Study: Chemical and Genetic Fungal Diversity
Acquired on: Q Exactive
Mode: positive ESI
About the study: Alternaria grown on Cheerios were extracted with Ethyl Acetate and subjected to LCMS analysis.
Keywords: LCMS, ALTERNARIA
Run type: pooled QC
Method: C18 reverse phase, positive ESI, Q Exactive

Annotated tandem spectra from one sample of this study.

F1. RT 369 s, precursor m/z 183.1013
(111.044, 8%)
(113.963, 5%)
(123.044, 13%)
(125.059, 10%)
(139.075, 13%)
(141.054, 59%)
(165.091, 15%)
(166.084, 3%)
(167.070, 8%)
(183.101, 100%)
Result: Composition C10H15O3+; not identified further. Confidence 1.00.
Peaks: 111.044 C6H7O2+ (C4H8O lost) | 123.044 C7H7O2+ (C3H8O lost) | 125.059 C7H9O2+ (C3H6O lost) | 139.075 C8H11O2+ (C2H4O lost) | 141.054 C7H9O3+ (C3H6 lost) | 165.091 C10H13O2+ (H2O lost) | 167.070 C9H11O3+ (CH4 lost) | 183.101 precursor

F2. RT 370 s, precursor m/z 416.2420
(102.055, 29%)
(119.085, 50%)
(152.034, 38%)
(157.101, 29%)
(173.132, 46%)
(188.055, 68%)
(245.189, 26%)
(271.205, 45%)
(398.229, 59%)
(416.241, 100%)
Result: Likely formula C24H33NO5 ([M+H]+, ion C24H34NO5+). Confidence 0.97.
Peaks: 102.055 C4H8NO2+ | 119.085 C9H11+ | 152.034 C7H6NO3+ | 157.101 C12H13+ | 173.132 C13H17+ | 188.055 C7H10NO5+ | 245.189 C17H25O+ | 271.205 C19H27O+ | 416.241 precursor

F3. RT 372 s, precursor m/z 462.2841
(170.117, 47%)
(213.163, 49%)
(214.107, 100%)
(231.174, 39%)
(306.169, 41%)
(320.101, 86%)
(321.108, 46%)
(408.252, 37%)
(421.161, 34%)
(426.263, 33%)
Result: Likely formula C26H39NO6 ([M+H]+, ion C26H40NO6+). Confidence 0.95.
Peaks: 170.117 C9H16NO2+ | 213.163 C16H21+ | 214.107 C10H16NO4+ | 231.174 C16H23O+ | 306.169 C17H24NO4+ | 408.252 C26H34NO3+ (3 H2O lost) | 426.263 C26H36NO4+ (2 H2O lost)

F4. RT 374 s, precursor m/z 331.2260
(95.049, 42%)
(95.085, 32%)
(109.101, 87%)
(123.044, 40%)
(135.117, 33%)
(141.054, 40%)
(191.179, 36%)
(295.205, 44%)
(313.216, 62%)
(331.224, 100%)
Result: Composition C21H31O3+; not identified further. Confidence 1.00.
Peaks: 95.049 C6H7O+ | 95.085 C7H11+ | 109.101 C8H13+ | 123.044 C7H7O2+ | 135.117 C10H15+ | 141.054 C7H9O3+ | 191.179 C14H23+ | 295.205 C21H27O+ (2 H2O lost) | 313.216 C21H29O2+ (H2O lost) | 331.224 precursor

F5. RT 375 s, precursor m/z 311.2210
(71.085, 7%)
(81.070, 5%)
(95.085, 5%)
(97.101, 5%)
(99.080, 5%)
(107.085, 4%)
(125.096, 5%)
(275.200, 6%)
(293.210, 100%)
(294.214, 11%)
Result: Composition C18H31O4+; not identified further. Confidence 1.00.
Peaks: 71.085 C5H11+ | 81.070 C6H9+ | 95.085 C7H11+ | 97.101 C7H13+ | 99.080 C6H11O+ | 107.085 C8H11+ | 125.096 C8H13O+ | 275.200 C18H27O2+ (2 H2O lost) | 293.210 C18H29O3+ (H2O lost)
